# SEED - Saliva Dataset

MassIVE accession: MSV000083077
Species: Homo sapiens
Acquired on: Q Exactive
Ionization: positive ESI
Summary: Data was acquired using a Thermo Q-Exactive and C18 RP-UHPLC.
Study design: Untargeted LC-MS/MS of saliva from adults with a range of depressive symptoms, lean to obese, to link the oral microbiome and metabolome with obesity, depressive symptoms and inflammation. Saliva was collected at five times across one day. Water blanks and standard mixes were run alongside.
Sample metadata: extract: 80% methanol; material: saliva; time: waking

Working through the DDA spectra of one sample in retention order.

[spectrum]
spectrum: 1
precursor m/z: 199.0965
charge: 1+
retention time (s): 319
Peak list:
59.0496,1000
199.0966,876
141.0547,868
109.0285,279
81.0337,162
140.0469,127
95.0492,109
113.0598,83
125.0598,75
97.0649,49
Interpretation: Composition C10H15O4+; not identified further.
Assigned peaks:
59.0496: C3H7O+
81.0337: C5H5O+
95.0492: C6H7O+
97.0649: C6H9O+
109.0285: C6H5O2+
113.0598: C6H9O2+
125.0598: C7H9O2+
140.0469: C7H8O3+•
141.0547: C7H9O3+
199.0966: precursor

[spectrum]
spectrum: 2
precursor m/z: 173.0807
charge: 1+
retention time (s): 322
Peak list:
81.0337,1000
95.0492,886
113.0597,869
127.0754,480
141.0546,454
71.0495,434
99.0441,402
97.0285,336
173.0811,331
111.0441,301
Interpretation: Composition C8H13O4+; not identified further.
Assigned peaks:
71.0495: C4H7O+
81.0337: C5H5O+
95.0492: C6H7O+
97.0285: C5H5O2+
99.0441: C5H7O2+
111.0441: C6H7O2+
113.0597: C6H9O2+
127.0754: C7H11O2+
141.0546: C7H9O3+
173.0811: precursor

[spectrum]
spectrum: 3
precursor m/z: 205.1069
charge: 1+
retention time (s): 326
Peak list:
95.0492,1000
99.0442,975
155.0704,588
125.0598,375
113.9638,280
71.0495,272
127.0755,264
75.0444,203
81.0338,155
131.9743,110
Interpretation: Composition C9H17O5+; not identified further.
Assigned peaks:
71.0495: C4H7O+
75.0444: C3H7O2+
81.0338: C5H5O+
95.0492: C6H7O+
99.0442: C5H7O2+
125.0598: C7H9O2+
127.0755: C7H11O2+
155.0704: C8H11O3+

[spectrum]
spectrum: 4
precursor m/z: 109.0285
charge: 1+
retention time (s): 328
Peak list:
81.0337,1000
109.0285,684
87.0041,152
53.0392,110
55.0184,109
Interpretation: Composition C6H5O2+; not identified further.
Assigned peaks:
53.0392: C4H5+
55.0184: C3H3O+
81.0337: C5H5O+
109.0285: precursor

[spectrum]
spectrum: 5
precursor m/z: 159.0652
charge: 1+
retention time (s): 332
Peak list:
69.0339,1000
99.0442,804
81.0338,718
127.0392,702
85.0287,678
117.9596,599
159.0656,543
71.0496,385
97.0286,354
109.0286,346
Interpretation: Composition C7H11O4+; not identified further.
Assigned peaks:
69.0339: C4H5O+
71.0496: C4H7O+
81.0338: C5H5O+
85.0287: C4H5O2+
97.0286: C5H5O2+
99.0442: C5H7O2+
109.0286: C6H5O2+
127.0392: C6H7O3+
159.0656: precursor

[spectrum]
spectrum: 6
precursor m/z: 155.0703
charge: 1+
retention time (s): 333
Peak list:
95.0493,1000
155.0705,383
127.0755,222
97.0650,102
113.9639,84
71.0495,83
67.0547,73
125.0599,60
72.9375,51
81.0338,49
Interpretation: Composition C8H11O3+; not identified further. May be an in-source fragment.
Assigned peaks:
67.0547: C5H7+
71.0495: C4H7O+
81.0338: C5H5O+
95.0493: C6H7O+
97.0650: C6H9O+
125.0599: C7H9O2+
127.0755: C7H11O2+
155.0705: precursor

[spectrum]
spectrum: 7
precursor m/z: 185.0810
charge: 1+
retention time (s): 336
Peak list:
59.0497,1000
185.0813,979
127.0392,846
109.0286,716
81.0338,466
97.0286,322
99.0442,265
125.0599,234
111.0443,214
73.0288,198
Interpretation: Composition C9H13O4+; not identified further.
Assigned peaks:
59.0497: C3H7O+
73.0288: C3H5O2+
81.0338: C5H5O+
97.0286: C5H5O2+
99.0442: C5H7O2+
109.0286: C6H5O2+
111.0443: C6H7O2+
125.0599: C7H9O2+
127.0392: C6H7O3+
185.0813: precursor

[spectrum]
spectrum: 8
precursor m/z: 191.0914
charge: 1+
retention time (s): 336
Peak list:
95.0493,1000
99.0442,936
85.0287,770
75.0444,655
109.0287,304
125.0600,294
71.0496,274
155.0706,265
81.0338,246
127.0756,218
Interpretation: Composition C8H15O5+; not identified further.
Assigned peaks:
71.0496: C4H7O+
75.0444: C3H7O2+
81.0338: C5H5O+
85.0287: C4H5O2+
95.0493: C6H7O+
99.0442: C5H7O2+
109.0287: C6H5O2+
125.0600: C7H9O2+
127.0756: C7H11O2+
155.0706: C8H11O3+
Candidates, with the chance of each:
2,3-dimethoxy-6,8-dioxabicyclo[3.2.1]octan-4-ol, COC1C2COC(O2)C(O)C1OC as [M+H]+ 0.10
COCC1OC(O)C(OC)C(O)C1O as [M+H-H2O]+ 0.09
none of these 0.81

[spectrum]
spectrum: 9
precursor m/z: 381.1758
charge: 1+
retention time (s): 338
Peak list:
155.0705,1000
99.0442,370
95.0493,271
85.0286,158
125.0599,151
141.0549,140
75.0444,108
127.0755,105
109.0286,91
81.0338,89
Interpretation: Composition C16H29O10+; not identified further.
Assigned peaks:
75.0444: C3H7O2+
81.0338: C5H5O+
85.0286: C4H5O2+
95.0493: C6H7O+
99.0442: C5H7O2+
109.0286: C6H5O2+
125.0599: C7H9O2+
127.0755: C7H11O2+
141.0549: C7H9O3+
155.0705: C8H11O3+
Candidates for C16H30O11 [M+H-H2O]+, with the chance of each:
COCC1OC(OC2C(COC)OC(O)C(OC)C2O)C(OC)C(O)C1O 0.30
COCC1OC(OC2C(COC)OC(O)C(O)C2OC)C(O)C(OC)C1O 0.12
none of these 0.58

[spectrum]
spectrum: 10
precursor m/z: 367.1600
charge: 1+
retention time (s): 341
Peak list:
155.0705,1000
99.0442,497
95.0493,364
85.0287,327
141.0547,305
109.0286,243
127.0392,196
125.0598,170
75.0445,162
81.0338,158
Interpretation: Tentative composition C15H27O10+.
Assigned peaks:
75.0445: C3H7O2+
81.0338: C5H5O+
85.0287: C4H5O2+
95.0493: C6H7O+
99.0442: C5H7O2+
109.0286: C6H5O2+
125.0598: C7H9O2+
127.0392: C6H7O3+
141.0547: C7H9O3+
155.0705: C8H11O3+

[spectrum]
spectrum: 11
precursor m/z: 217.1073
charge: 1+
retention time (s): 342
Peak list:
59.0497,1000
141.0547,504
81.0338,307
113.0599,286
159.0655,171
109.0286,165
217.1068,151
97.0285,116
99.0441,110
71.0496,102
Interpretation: Composition C10H17O5+; not identified further.
Assigned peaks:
59.0497: C3H7O+
71.0496: C4H7O+
81.0338: C5H5O+
97.0285: C5H5O2+
99.0441: C5H7O2+
109.0286: C6H5O2+
113.0599: C6H9O2+
141.0547: C7H9O3+
159.0655: C7H11O4+
217.1068: precursor

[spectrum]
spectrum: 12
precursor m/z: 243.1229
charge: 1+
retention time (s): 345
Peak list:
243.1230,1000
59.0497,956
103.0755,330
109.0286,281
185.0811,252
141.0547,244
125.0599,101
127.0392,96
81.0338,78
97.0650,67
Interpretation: Composition C12H19O5+; not identified further.
Assigned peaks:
59.0497: C3H7O+
81.0338: C5H5O+
97.0650: C6H9O+
103.0755: C5H11O2+
109.0286: C6H5O2+
125.0599: C7H9O2+
127.0392: C6H7O3+
141.0547: C7H9O3+
185.0811: C9H13O4+
243.1230: precursor

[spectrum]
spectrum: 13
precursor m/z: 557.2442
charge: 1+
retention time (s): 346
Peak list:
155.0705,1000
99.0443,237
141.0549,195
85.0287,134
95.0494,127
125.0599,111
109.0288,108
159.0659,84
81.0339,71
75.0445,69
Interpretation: Composition C23H41O15+; not identified further.
Assigned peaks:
75.0445: C3H7O2+
81.0339: C5H5O+
85.0287: C4H5O2+
95.0494: C6H7O+
99.0443: C5H7O2+
109.0288: C6H5O2+
125.0599: C7H9O2+
141.0549: C7H9O3+
155.0705: C8H11O3+
159.0659: C7H11O4+

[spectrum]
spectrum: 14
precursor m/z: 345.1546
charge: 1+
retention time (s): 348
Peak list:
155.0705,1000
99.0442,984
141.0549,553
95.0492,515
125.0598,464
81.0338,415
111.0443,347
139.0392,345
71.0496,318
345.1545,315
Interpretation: Composition C16H25O8+; not identified further.
Assigned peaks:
71.0496: C4H7O+
81.0338: C5H5O+
95.0492: C6H7O+
99.0442: C5H7O2+
111.0443: C6H7O2+
125.0598: C7H9O2+
139.0392: C7H7O3+
141.0549: C7H9O3+
155.0705: C8H11O3+
345.1545: precursor

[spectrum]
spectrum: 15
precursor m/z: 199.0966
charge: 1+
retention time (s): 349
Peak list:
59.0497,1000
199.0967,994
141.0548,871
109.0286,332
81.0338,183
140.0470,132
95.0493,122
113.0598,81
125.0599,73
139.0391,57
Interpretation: Composition C10H15O4+; not identified further.
Assigned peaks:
59.0497: C3H7O+
81.0338: C5H5O+
95.0493: C6H7O+
109.0286: C6H5O2+
113.0598: C6H9O2+
125.0599: C7H9O2+
139.0391: C7H7O3+
140.0470: C7H8O3+•
141.0548: C7H9O3+
199.0967: precursor

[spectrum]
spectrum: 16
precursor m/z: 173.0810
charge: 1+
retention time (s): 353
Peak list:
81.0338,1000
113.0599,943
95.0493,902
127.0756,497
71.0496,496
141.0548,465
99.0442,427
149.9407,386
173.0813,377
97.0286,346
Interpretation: Composition C8H13O4+; not identified further.
Assigned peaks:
71.0496: C4H7O+
81.0338: C5H5O+
95.0493: C6H7O+
97.0286: C5H5O2+
99.0442: C5H7O2+
113.0599: C6H9O2+
127.0756: C7H11O2+
141.0548: C7H9O3+
173.0813: precursor

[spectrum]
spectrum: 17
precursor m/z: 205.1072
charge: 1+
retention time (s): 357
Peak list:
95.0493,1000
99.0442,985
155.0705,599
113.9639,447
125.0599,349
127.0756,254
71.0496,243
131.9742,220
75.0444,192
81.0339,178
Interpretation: Composition C9H17O5+; not identified further.
Assigned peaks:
71.0496: C4H7O+
75.0444: C3H7O2+
81.0339: C5H5O+
95.0493: C6H7O+
99.0442: C5H7O2+
125.0599: C7H9O2+
127.0756: C7H11O2+
155.0705: C8H11O3+

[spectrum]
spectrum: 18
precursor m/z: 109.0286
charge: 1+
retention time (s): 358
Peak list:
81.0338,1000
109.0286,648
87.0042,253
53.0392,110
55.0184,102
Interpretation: Composition C6H5O2+; not identified further.
Assigned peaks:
53.0392: C4H5+
55.0184: C3H3O+
81.0338: C5H5O+
109.0286: precursor
Candidates, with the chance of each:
1,4-benzoquinone, O=C1C=CC(=O)C=C1 as [M+H]+ 0.27
5-Hydroxymethyl-2-furancarboxaldehyde, O=Cc1ccc(CO)o1 as [M+H-H2O]+ 0.10
1,2-Benzoquinone, O=C1C=CC=CC1=O as [M+H]+ 0.06
none of these 0.57

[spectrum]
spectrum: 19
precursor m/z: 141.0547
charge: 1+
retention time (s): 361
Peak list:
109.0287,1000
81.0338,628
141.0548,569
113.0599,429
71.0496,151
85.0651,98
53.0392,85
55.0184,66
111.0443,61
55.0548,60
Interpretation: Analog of 2,3,4-Trihydroxybenzaldehyde (O=Cc1ccc(O)c(O)c1O); mass difference -13.9793, +H2 -O. Formula C7H8O3, [M+H]+. The formula is firmer than the structure.
Assigned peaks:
53.0392: C4H5+
81.0338: C5H5O+
109.0287: C6H5O2+
113.0599: C6H9O2+
141.0548: precursor

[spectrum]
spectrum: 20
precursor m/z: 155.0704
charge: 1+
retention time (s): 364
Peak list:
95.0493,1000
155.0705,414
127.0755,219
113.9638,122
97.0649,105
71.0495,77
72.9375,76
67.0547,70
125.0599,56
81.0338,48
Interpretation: Composition C8H11O3+; not identified further.
Assigned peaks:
67.0547: C5H7+
71.0495: C4H7O+
81.0338: C5H5O+
95.0493: C6H7O+
97.0649: C6H9O+
125.0599: C7H9O2+
127.0755: C7H11O2+
155.0705: precursor

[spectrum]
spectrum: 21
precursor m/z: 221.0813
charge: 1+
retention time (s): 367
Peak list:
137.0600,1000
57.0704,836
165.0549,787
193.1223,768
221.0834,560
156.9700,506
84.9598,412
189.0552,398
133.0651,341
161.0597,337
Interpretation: Composition C12H13O4+; not identified further.
Assigned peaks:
57.0704: C4H9+
133.0651: C9H9O+
137.0600: C8H9O2+
161.0597: C10H9O2+
165.0549: C9H9O3+
189.0552: C11H9O3+
221.0834: precursor

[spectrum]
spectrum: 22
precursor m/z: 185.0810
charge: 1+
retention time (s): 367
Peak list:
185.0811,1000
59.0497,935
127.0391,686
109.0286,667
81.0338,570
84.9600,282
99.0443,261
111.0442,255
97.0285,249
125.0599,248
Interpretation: Composition C9H13O4+; not identified further.
Assigned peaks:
59.0497: C3H7O+
81.0338: C5H5O+
97.0285: C5H5O2+
99.0443: C5H7O2+
109.0286: C6H5O2+
111.0442: C6H7O2+
125.0599: C7H9O2+
127.0391: C6H7O3+
185.0811: precursor

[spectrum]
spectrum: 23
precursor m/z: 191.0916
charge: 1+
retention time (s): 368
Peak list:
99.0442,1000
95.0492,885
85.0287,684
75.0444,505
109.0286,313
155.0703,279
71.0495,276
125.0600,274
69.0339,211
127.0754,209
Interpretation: Composition C8H15O5+; not identified further.
Assigned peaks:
69.0339: C4H5O+
71.0495: C4H7O+
75.0444: C3H7O2+
85.0287: C4H5O2+
95.0492: C6H7O+
99.0442: C5H7O2+
109.0286: C6H5O2+
125.0600: C7H9O2+
127.0754: C7H11O2+
155.0703: C8H11O3+
Candidates, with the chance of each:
2,3-dimethoxy-6,8-dioxabicyclo[3.2.1]octan-4-ol, COC1C2COC(O2)C(O)C1OC as [M+H]+ 0.10
COCC1OC(O)C(OC)C(O)C1O as [M+H-H2O]+ 0.09
none of these 0.81

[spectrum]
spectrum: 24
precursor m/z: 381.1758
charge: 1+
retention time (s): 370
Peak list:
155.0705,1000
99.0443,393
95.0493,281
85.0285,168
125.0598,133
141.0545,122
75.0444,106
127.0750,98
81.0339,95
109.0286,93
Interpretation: Composition C16H29O10+; not identified further.
Assigned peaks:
75.0444: C3H7O2+
81.0339: C5H5O+
85.0285: C4H5O2+
95.0493: C6H7O+
99.0443: C5H7O2+
109.0286: C6H5O2+
125.0598: C7H9O2+
127.0750: C7H11O2+
141.0545: C7H9O3+
155.0705: C8H11O3+
Candidates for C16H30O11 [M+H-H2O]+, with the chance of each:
COCC1OC(OC2C(COC)OC(O)C(OC)C2O)C(OC)C(O)C1O 0.30
COCC1OC(OC2C(COC)OC(O)C(O)C2OC)C(O)C(OC)C1O 0.12
none of these 0.58

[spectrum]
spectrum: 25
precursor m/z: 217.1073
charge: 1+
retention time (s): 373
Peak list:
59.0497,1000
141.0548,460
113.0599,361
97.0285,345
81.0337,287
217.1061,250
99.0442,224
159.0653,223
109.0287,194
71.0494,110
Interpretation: Composition C10H17O5+; not identified further.
Assigned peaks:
59.0497: C3H7O+
71.0494: C4H7O+
81.0337: C5H5O+
97.0285: C5H5O2+
99.0442: C5H7O2+
109.0287: C6H5O2+
113.0599: C6H9O2+
141.0548: C7H9O3+
159.0653: C7H11O4+
217.1061: precursor

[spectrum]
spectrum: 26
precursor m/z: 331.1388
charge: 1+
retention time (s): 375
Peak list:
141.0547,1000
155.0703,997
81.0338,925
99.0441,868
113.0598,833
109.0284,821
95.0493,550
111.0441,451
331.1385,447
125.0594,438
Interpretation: Tentative composition C15H23O8+.
Assigned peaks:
81.0338: C5H5O+
95.0493: C6H7O+
99.0441: C5H7O2+
109.0284: C6H5O2+
111.0441: C6H7O2+
113.0598: C6H9O2+
125.0594: C7H9O2+
141.0547: C7H9O3+
155.0703: C8H11O3+
331.1385: precursor

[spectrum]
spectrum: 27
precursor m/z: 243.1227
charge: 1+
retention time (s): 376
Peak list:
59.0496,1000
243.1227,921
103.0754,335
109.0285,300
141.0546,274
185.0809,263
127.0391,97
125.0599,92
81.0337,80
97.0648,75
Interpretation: Composition C12H19O5+; not identified further.
Assigned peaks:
59.0496: C3H7O+
81.0337: C5H5O+
97.0648: C6H9O+
103.0754: C5H11O2+
109.0285: C6H5O2+
125.0599: C7H9O2+
127.0391: C6H7O3+
141.0546: C7H9O3+
185.0809: C9H13O4+
243.1227: precursor

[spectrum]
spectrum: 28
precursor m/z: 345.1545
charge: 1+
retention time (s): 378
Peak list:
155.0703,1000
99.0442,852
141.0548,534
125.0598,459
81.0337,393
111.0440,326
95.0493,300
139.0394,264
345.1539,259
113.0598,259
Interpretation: Composition C16H25O8+; not identified further.
Assigned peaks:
81.0337: C5H5O+
95.0493: C6H7O+
99.0442: C5H7O2+
111.0440: C6H7O2+
113.0598: C6H9O2+
125.0598: C7H9O2+
139.0394: C7H7O3+
141.0548: C7H9O3+
155.0703: C8H11O3+
345.1539: precursor

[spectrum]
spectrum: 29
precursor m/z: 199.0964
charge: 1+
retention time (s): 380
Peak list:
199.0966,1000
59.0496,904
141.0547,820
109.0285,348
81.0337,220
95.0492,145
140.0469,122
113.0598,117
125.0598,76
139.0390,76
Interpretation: Composition C10H15O4+; not identified further.
Assigned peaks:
59.0496: C3H7O+
81.0337: C5H5O+
95.0492: C6H7O+
109.0285: C6H5O2+
113.0598: C6H9O2+
125.0598: C7H9O2+
139.0390: C7H7O3+
140.0469: C7H8O3+•
141.0547: C7H9O3+
199.0966: precursor

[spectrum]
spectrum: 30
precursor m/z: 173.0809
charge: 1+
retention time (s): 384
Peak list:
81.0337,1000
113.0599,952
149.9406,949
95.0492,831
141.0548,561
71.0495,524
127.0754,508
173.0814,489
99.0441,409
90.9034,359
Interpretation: Composition C8H13O4+; not identified further.
Assigned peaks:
71.0495: C4H7O+
81.0337: C5H5O+
95.0492: C6H7O+
99.0441: C5H7O2+
113.0599: C6H9O2+
127.0754: C7H11O2+
141.0548: C7H9O3+
173.0814: precursor

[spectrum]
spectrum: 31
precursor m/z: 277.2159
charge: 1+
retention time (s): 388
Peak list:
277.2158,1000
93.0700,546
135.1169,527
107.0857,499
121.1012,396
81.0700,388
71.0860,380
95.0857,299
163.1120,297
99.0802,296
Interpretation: Composition C18H29O2+; not identified further.
Assigned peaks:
71.0860: C5H11+
81.0700: C6H9+
93.0700: C7H9+
95.0857: C7H11+
99.0802: C6H11O+
107.0857: C8H11+
121.1012: C9H13+
135.1169: C10H15+
163.1120: C11H15O+
277.2158: precursor

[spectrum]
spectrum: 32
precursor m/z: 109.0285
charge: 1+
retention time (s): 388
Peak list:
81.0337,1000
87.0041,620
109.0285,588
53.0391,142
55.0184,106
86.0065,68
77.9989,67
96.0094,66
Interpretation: Composition C6H5O2+; not identified further.
Assigned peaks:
53.0391: C4H5+
55.0184: C3H3O+
81.0337: C5H5O+
109.0285: precursor
Candidates, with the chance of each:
1,4-benzoquinone, O=C1C=CC(=O)C=C1 as [M+H]+ 0.27
5-Hydroxymethyl-2-furancarboxaldehyde, O=Cc1ccc(CO)o1 as [M+H-H2O]+ 0.10
1,2-Benzoquinone, O=C1C=CC=CC1=O as [M+H]+ 0.06
none of these 0.57

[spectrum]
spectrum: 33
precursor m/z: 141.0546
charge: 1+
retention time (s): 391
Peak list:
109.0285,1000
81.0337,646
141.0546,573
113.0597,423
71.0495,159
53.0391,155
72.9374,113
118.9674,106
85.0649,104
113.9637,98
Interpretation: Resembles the [M+H]+ spectrum of 2,3,4-Trihydroxybenzaldehyde (O=Cc1ccc(O)c(O)c1O, m/z 155.0339); the precursor differs by +H2 -O. That gives C7H8O3 ([M+H]+). The formula is firmer than the structure.
Assigned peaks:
53.0391: C4H5+
81.0337: C5H5O+
109.0285: C6H5O2+
113.0597: C6H9O2+
141.0546: precursor

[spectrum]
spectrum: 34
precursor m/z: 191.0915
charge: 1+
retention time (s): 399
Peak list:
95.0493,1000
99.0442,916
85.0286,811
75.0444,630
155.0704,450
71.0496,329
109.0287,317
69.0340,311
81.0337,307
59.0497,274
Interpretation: Composition C8H15O5+; not identified further.
Assigned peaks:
59.0497: C3H7O+
69.0340: C4H5O+
71.0496: C4H7O+
75.0444: C3H7O2+
81.0337: C5H5O+
85.0286: C4H5O2+
95.0493: C6H7O+
99.0442: C5H7O2+
109.0287: C6H5O2+
155.0704: C8H11O3+
Candidates, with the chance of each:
2,3-dimethoxy-6,8-dioxabicyclo[3.2.1]octan-4-ol, COC1C2COC(O2)C(O)C1OC as [M+H]+ 0.10
COCC1OC(O)C(OC)C(O)C1O as [M+H-H2O]+ 0.09
none of these 0.81

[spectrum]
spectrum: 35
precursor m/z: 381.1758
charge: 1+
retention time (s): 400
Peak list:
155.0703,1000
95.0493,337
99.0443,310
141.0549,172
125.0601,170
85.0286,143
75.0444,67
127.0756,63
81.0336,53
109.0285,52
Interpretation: Composition C16H29O10+; not identified further.
Assigned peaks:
75.0444: C3H7O2+
81.0336: C5H5O+
85.0286: C4H5O2+
95.0493: C6H7O+
99.0443: C5H7O2+
109.0285: C6H5O2+
125.0601: C7H9O2+
127.0756: C7H11O2+
141.0549: C7H9O3+
155.0703: C8H11O3+
Candidates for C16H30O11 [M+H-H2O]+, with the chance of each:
COCC1OC(OC2C(COC)OC(O)C(OC)C2O)C(OC)C(O)C1O 0.30
COCC1OC(OC2C(COC)OC(O)C(O)C2OC)C(O)C(OC)C1O 0.12
none of these 0.58

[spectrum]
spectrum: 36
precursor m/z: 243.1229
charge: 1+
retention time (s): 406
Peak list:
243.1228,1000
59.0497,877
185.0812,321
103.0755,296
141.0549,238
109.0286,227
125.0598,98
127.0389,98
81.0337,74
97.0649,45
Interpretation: Composition C12H19O5+; not identified further.
Assigned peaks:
59.0497: C3H7O+
81.0337: C5H5O+
97.0649: C6H9O+
103.0755: C5H11O2+
109.0286: C6H5O2+
125.0598: C7H9O2+
127.0389: C6H7O3+
141.0549: C7H9O3+
185.0812: C9H13O4+
243.1228: precursor

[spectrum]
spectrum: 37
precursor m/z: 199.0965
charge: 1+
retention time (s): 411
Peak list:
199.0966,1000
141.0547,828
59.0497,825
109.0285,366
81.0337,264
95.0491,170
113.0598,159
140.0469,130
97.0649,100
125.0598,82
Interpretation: Composition C10H15O4+; not identified further.
Assigned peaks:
59.0497: C3H7O+
81.0337: C5H5O+
95.0491: C6H7O+
97.0649: C6H9O+
109.0285: C6H5O2+
113.0598: C6H9O2+
125.0598: C7H9O2+
140.0469: C7H8O3+•
141.0547: C7H9O3+
199.0966: precursor

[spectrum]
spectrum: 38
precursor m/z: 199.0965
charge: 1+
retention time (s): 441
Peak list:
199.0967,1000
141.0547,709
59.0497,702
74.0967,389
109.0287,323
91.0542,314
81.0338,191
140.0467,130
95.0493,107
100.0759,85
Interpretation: Composition C10H15O4+; not identified further.
Assigned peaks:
59.0497: C3H7O+
81.0338: C5H5O+
91.0542: C7H7+
95.0493: C6H7O+
109.0287: C6H5O2+
140.0467: C7H8O3+•
141.0547: C7H9O3+
199.0967: precursor
